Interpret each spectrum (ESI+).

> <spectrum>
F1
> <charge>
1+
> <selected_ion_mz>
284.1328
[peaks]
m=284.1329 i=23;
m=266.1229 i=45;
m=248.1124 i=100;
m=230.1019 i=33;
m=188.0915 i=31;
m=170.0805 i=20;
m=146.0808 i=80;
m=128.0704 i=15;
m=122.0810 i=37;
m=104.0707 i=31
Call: [M+H]+ of C10H21NO8; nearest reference O=CC(NCC(O)C(O)CO)C(O)C(O)C(O)CO, or a close isomer. tR 387 s. CE 35.
Assigned peaks: 104.0707 = C4H10NO2+; 122.0810 = C4H12NO3+; 128.0704 = C6H10NO2+; 146.0808 = C6H12NO3+; 170.0805 = C8H12NO3+; 188.0915 = C8H14NO4+; 230.1019 = C10H16NO5+; 248.1124 = C10H18NO6+; 266.1229 = C10H20NO7+; 284.1329 = C10H22NO8+ precursor

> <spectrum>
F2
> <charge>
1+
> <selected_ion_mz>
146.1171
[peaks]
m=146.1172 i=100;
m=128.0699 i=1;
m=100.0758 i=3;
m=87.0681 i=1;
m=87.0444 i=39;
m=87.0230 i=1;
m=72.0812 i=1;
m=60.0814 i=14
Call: The ion is C7H16NO2+. Confidence 1.00. tR 394 s. CE 35.
Assigned peaks: 60.0814 = C3H10N+; 87.0444 = C4H7O2+; 100.0758 = C5H10NO+; 146.1172 = C7H16NO2+ precursor

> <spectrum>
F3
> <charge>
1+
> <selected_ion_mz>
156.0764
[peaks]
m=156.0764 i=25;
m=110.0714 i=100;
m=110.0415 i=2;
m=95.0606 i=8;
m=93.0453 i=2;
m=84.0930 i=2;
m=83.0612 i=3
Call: histidine, NC(Cc1c[nH]cn1)C(=O)O; C6H9N3O2, [M+H]+. No standard was run. Class: Carboxylic acids and derivatives. Confidence 0.90. tR 394 s. CE 35.
Assigned peaks: 95.0606 = C5H7N2+; 110.0714 = C5H8N3+ histidine immonium; 156.0764 = C6H10N3O2+ precursor
Candidates for C6H9N3O2 [M+H]+, with the chance of each: histidine, NC(Cc1c[nH]cn1)C(=O)O, p=0.90; something else, p=0.10

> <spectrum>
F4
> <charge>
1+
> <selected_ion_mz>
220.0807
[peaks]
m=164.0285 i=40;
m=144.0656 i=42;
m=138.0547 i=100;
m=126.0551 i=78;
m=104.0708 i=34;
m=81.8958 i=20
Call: The ion is C8H14NO6+. Confidence 0.98. tR 397 s. CE 35.
Assigned peaks: 104.0708 = C4H10NO2+; 126.0551 = C6H8NO2+; 138.0547 = C7H8NO2+; 144.0656 = C6H10NO3+

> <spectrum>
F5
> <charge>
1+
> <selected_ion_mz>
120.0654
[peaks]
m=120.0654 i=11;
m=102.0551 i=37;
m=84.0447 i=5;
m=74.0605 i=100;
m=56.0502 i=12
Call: Ion C4H10NO3+, likely [M+H]+ of C4H9NO3; structure open. Class: Carboxylic acids and derivatives. Confidence 1.00. tR 400 s. CE 35.
Assigned peaks: 56.0502 = C3H6N+; 74.0605 = C3H8NO+; 84.0447 = C4H6NO+; 102.0551 = C4H8NO2+; 120.0654 = C4H10NO3+ precursor
Candidates for C4H9NO3 [M+H]+, with the chance of each: threonine, CC(O)C(N)C(=O)O, p=0.16; something else, p=0.84

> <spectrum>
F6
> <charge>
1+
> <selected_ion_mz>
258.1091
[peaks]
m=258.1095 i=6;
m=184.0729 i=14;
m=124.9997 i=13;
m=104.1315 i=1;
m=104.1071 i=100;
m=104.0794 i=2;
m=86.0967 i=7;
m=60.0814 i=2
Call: [M+H]+, C8H20NO6P, C[N+](C)(C)CCOP(=O)([O-])OCC(O)CO, Glycero-3-phosphocholine [level 2] A positional isomer or stereoisomer could give the same spectrum. Compound class: Glycerophospholipids. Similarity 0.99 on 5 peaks. tR 413 s. CE 35.
Assigned peaks: 60.0814 = C3H10N+; 86.0967 = C5H12N+; 104.1071 = C5H14NO+; 124.9997 = C2H6O4P+; 184.0729 = C5H15NO4P+; 258.1095 = C8H21NO6P+ precursor

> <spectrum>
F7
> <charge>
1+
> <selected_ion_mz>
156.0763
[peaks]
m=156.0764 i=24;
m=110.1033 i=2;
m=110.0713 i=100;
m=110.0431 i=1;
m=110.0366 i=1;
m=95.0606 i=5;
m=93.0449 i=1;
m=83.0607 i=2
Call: histidine, NC(Cc1c[nH]cn1)C(=O)O; C6H9N3O2, [M+H]+. No standard was run. Class: Carboxylic acids and derivatives. Confidence 0.90. tR 416 s. CE 35.
Assigned peaks: 95.0606 = C5H7N2+; 110.0713 = C5H8N3+ histidine immonium; 156.0764 = C6H10N3O2+ precursor
Candidates for C6H9N3O2 [M+H]+, with the chance of each: histidine, NC(Cc1c[nH]cn1)C(=O)O, p=0.90; something else, p=0.10

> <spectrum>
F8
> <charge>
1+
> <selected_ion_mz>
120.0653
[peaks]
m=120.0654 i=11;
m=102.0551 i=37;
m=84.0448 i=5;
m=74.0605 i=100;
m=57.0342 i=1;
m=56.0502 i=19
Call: Ion C4H10NO3+, likely [M+H]+ of C4H9NO3; structure open. Class: Carboxylic acids and derivatives. Confidence 1.00. tR 423 s. CE 35.
Assigned peaks: 56.0502 = C3H6N+; 74.0605 = C3H8NO+; 84.0448 = C4H6NO+; 102.0551 = C4H8NO2+; 120.0654 = C4H10NO3+ precursor
Candidates for C4H9NO3 [M+H]+, with the chance of each: threonine, CC(O)C(N)C(=O)O, p=0.16; something else, p=0.84

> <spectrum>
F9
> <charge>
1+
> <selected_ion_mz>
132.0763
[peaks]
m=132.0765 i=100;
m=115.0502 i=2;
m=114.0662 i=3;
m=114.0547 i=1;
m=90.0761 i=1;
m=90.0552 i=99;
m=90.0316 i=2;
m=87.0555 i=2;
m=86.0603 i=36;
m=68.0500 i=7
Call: [M+H]+ of Creatine (C4H9N3O2); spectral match. N=C(N)N(C)CC(=O)O. Compound class: Organic acids and derivatives / Carboxylic acids and derivatives. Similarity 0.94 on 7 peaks. tR 423 s. CE 35.
Assigned peaks: 87.0555 = C3H7N2O+; 90.0552 = C3H8NO2+; 114.0662 = C4H8N3O+; 115.0502 = C4H7N2O2+; 132.0765 = C4H10N3O2+ precursor

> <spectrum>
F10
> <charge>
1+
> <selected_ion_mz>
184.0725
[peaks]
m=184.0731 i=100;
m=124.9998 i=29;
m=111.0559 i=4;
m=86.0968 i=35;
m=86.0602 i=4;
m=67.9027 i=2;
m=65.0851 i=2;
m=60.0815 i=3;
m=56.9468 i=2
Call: Phosphocholine, C[N+](C)(C)CCOP(=O)([O-])O; C5H15NO4P, [M]+. No standard was run. Confidence 0.94. tR 426 s. CE 35.
Assigned peaks: 60.0815 = C3H10N+ protonated trimethylamine; 86.0602 = C4H8NO+; 86.0968 = C5H12N+; 124.9998 = C2H6O4P+; 184.0731 = C5H15NO4P+ precursor
Candidates for C5H14NO4P [M]+, with the chance of each: Phosphocholine, C[N+](C)(C)CCOP(=O)([O-])O, p=0.94; something else, p=0.06

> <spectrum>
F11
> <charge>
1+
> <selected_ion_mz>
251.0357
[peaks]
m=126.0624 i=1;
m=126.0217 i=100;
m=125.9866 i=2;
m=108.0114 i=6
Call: The ion is C4H15N2O6S2+. Confidence 0.94. tR 426 s. CE 35.
Assigned peaks: 108.0114 = C2H6NO2S+; 126.0217 = C2H8NO3S+

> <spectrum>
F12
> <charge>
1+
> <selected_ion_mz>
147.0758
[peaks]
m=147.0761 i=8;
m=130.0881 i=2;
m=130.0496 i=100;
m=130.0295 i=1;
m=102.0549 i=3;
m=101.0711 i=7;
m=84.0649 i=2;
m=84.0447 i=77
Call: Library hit: Glutamine; C5H10N2O3; [M+H]+; N=C(O)CCC(N)C(=O)O. Regioisomers cannot be ruled out by MS2. Class: Organic acids and derivatives / Carboxylic acids and derivatives. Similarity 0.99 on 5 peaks. tR 432 s. CE 35.
Assigned peaks: 84.0447 = C4H6NO+; 101.0711 = C4H9N2O+; 102.0549 = C4H8NO2+; 130.0496 = C5H8NO3+; 147.0761 = C5H11N2O3+ precursor

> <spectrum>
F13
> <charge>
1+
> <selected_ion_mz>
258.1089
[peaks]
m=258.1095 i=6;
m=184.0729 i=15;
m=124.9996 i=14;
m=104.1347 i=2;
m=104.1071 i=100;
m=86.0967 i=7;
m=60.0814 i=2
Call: [M+H]+ of Glycero-3-phosphocholine (C8H20NO6P); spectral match. C[N+](C)(C)CCOP(=O)([O-])OCC(O)CO Regioisomers cannot be ruled out by MS2. (Lipids and lipid-like molecules > Glycerophospholipids). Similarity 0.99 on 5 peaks. tR 435 s. CE 35.
Assigned peaks: 60.0814 = C3H10N+; 86.0967 = C5H12N+; 104.1071 = C5H14NO+; 124.9996 = C2H6O4P+; 184.0729 = C5H15NO4P+; 258.1095 = C8H21NO6P+ precursor

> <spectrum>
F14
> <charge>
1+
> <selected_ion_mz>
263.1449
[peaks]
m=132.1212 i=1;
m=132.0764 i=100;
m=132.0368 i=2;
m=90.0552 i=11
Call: The ion is C8H19N6O4+. Class: Carboxylic acids and derivatives. Confidence 1.00. tR 438 s. CE 35.
Assigned peaks: 90.0552 = C3H8NO2+; 132.0764 = C4H10N3O2+

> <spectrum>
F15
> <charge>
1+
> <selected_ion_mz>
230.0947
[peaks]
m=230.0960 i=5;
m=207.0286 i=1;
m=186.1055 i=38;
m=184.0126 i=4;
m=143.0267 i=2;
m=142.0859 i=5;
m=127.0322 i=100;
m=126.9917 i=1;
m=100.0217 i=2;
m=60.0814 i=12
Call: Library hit: Ergothioneine; C9H15N3O2S; [M+H]+; C[N+](C)(C)C(Cc1c[nH]c(=S)[nH]1)C(=O)[O-]. (Organic acids and derivatives > Carboxylic acids and derivatives). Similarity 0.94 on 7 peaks. tR 444 s. CE 35.
Assigned peaks: 60.0814 = C3H10N+ protonated trimethylamine; 100.0217 = C4H6NS+; 127.0322 = C5H7N2S+; 143.0267 = C5H7N2OS+; 186.1055 = C8H16N3S+; 230.0960 = C9H16N3O2S+ precursor

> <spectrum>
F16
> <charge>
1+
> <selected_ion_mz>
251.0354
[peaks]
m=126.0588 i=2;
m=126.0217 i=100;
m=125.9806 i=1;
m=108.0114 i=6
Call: The ion is C4H15N2O6S2+. Confidence 0.94. tR 448 s. CE 35.
Assigned peaks: 108.0114 = C2H6NO2S+; 126.0217 = C2H8NO3S+

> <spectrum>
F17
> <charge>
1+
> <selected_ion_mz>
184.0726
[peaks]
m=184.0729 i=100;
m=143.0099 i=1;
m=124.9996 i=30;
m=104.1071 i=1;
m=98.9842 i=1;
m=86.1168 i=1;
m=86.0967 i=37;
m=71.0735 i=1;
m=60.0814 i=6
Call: The ion is C5H15NO4P+. Confidence 1.00. tR 451 s. CE 35.
Assigned peaks: 60.0814 = C3H10N+; 86.0967 = C5H12N+; 124.9996 = C2H6O4P+; 184.0729 = C5H15NO4P+ precursor

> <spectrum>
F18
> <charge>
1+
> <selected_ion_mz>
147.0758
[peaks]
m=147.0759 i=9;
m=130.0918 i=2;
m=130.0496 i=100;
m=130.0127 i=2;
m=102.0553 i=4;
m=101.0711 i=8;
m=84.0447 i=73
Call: Glutamine, NC(=O)CCC(N)C(=O)O; C5H10N2O3, [M+H]+. No standard was run. Class: Carboxylic acids and derivatives. Confidence 0.91. tR 454 s. CE 35.
Assigned peaks: 84.0447 = C4H6NO+; 101.0711 = C4H9N2O+; 130.0496 = C5H8NO3+; 147.0759 = C5H11N2O3+ precursor
Candidates for C5H10N2O3 [M+H]+, with the chance of each: Glutamine, NC(=O)CCC(N)C(=O)O, p=0.91; something else, p=0.09

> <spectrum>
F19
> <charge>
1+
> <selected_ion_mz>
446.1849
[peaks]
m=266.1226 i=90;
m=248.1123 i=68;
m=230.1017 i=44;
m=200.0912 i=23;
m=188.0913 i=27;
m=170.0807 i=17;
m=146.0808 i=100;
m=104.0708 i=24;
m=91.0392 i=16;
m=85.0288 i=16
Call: The ion is C16H32NO13+. Class: Organooxygen compounds. Confidence 1.00. tR 460 s. CE 35.
Assigned peaks: 85.0288 = C4H5O2+; 91.0392 = C3H7O3+; 104.0708 = C4H10NO2+; 146.0808 = C6H12NO3+; 170.0807 = C8H12NO3+; 188.0913 = C8H14NO4+; 200.0912 = C9H14NO4+; 230.1017 = C10H16NO5+; 248.1123 = C10H18NO6+; 266.1226 = C10H20NO7+

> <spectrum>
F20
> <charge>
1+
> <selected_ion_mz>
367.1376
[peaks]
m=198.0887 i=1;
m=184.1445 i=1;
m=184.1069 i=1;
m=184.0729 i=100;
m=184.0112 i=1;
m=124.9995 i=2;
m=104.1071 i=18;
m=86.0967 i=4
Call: The ion is C10H29N2O8P2+. This ion alone may not settle the call. Confidence 0.98. tR 463 s. CE 35.
Assigned peaks: 86.0967 = C5H12N+; 104.1071 = C5H14NO+; 184.0729 = C5H15NO4P+

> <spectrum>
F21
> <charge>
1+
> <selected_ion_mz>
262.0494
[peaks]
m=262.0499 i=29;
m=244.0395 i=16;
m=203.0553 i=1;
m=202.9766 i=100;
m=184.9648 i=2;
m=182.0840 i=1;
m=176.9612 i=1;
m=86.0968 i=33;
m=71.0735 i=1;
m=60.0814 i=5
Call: Ion C6H17NO6PS+; neutral C6H16NO6PS, RDBE 0; structure open. tR 463 s. CE 35.
Assigned peaks: 60.0814 = C3H10N+; 86.0968 = C5H12N+; 202.9766 = C3H8O6PS+; 244.0395 = C6H15NO5PS+; 262.0499 = C6H17NO6PS+ precursor

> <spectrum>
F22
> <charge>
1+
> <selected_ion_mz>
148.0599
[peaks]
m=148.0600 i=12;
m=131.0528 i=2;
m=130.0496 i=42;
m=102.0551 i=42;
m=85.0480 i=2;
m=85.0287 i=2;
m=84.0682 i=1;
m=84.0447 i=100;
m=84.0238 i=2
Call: [M+H]+, C5H9NO4, NC(CCC(=O)O)C(=O)O, glutamic acid [level 2]. (Organic acids and derivatives / Carboxylic acids and derivatives). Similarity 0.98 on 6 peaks. tR 466 s. CE 35.
Assigned peaks: 84.0447 = C4H6NO+; 85.0287 = C4H5O2+; 102.0551 = C4H8NO2+; 130.0496 = C5H8NO3+; 148.0600 = C5H10NO4+ precursor

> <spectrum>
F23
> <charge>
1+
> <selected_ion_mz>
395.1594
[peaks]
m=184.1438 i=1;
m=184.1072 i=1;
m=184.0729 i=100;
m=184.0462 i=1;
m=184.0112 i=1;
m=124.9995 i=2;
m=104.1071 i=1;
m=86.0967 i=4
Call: Not annotated. tR 472 s. CE 35.

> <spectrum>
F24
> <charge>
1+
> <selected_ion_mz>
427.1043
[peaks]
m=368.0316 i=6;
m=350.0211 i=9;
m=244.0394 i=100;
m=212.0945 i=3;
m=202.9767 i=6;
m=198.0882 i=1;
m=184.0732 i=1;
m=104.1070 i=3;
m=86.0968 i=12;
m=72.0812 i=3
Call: No annotation. tR 472 s. CE 35.

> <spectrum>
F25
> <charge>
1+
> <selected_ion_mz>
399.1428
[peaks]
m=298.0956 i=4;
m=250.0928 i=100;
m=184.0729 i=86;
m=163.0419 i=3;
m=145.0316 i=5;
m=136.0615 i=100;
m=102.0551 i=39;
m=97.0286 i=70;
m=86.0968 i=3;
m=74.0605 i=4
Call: Tentative: S-adenosyl-L-methionine (C15H22N6O5S, [M+H]+), C(=O)([O-])C(N)CC[S+](C)CC1OC(n2cnc3c(N)ncnc32)C(O)C1O, or a close isomer. (Nucleosides, nucleotides, and analogues > 5-deoxyribonucleosides). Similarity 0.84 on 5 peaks. tR 482 s. CE 35.
Assigned peaks: 97.0286 = C5H5O2+; 102.0551 = C4H8NO2+; 136.0615 = C5H6N5+; 250.0928 = C10H12N5O3+; 298.0956 = C11H16N5O3S+

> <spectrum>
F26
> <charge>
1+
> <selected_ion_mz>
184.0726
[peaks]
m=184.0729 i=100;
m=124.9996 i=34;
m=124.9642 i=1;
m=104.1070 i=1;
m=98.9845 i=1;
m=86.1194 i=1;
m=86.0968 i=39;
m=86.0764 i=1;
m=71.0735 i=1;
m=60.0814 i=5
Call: The ion is C5H15NO4P+. Confidence 1.00. tR 485 s. CE 35.
Assigned peaks: 60.0814 = C3H10N+; 86.0968 = C5H12N+; 124.9996 = C2H6O4P+; 184.0729 = C5H15NO4P+ precursor

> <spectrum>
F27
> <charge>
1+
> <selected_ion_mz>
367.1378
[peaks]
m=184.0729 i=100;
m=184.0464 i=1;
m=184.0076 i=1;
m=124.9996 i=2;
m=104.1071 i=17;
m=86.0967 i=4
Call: The ion is C10H29N2O8P2+. This ion alone may not settle the call. Confidence 0.98. tR 485 s. CE 35.
Assigned peaks: 104.1071 = C5H14NO+; 184.0729 = C5H15NO4P+

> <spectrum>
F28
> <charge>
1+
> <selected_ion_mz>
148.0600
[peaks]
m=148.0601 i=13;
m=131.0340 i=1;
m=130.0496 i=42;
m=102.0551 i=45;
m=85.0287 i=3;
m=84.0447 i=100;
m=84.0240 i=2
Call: Putatively glutamic acid (C5H9NO4, [M+H]+): NC(CCC(=O)O)C(=O)O. Class: Organic acids and derivatives / Carboxylic acids and derivatives. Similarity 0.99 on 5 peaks. tR 488 s. CE 35.
Assigned peaks: 84.0447 = C4H6NO+; 85.0287 = C4H5O2+; 102.0551 = C4H8NO2+; 130.0496 = C5H8NO3+; 131.0340 = C5H7O4+; 148.0601 = C5H10NO4+ precursor

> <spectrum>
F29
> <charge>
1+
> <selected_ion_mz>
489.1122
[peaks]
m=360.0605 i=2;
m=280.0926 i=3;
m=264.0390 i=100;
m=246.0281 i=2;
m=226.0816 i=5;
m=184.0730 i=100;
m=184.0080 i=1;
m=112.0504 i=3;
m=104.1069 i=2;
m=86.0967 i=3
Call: [M+H]+ of Citicoline (C14H26N4O11P2); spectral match. C[N+](C)(C)CCOP(=O)([O-])OP(=O)(O)OCC1OC(n2ccc(N)nc2=O)C(O)C1O. Compound class: Nucleosides, nucleotides, and analogues > Pyrimidine nucleotides. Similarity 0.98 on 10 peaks. tR 491 s. CE 35.
Assigned peaks: 86.0967 = C5H12N+; 104.1069 = C5H14NO+ choline; 112.0504 = C4H6N3O+ from *n1ccc(N)nc1=O; 184.0730 = C5H15NO4P+ phosphocholine head group; 226.0816 = C9H12N3O4+ from *CC1OC(n2ccc(N)nc2=O)C(O)C1O

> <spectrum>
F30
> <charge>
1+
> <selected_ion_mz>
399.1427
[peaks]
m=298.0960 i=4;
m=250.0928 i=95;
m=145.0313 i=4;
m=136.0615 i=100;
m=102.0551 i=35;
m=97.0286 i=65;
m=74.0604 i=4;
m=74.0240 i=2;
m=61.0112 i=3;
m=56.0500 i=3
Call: [M+H]+, C15H22N6O5S, C[S+](CCC(N)C(=O)[O-])CC1OC(n2cnc3c(N)ncnc32)C(O)C1O, S-adenosyl-L-methionine [level 2] No standard was run, so an isomer is possible. (Nucleosides, nucleotides, and analogues / 5-deoxyribonucleosides). tR 504 s. CE 35.
Assigned peaks: 56.0500 = C3H6N+; 61.0112 = C2H5S+; 74.0240 = C2H4NO2+; 74.0604 = C3H8NO+; 97.0286 = C5H5O2+; 102.0551 = C4H8NO2+; 136.0615 = C5H6N5+ protonated adenine; 145.0313 = C6H9O2S+; 250.0928 = C10H12N5O3+ from *CC1OC(n2cnc3c(N)ncnc32)C(O)C1O; 298.0960 = C11H16N5O3S+

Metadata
Sample origin: Mus musculus
Acquired on: Thermo Q Exactive Orbitrap
Sample metadata: treatment: 13C-glucose infusion of dam for 3 hours; health: normal pregnancy (euglycemic); time: embryonic day 12; genotype: wild type dam; material: fetal brain; chromatography: HILIC; SeQuant ZIC-HILIC (150 x 2.1mm,5um)
Data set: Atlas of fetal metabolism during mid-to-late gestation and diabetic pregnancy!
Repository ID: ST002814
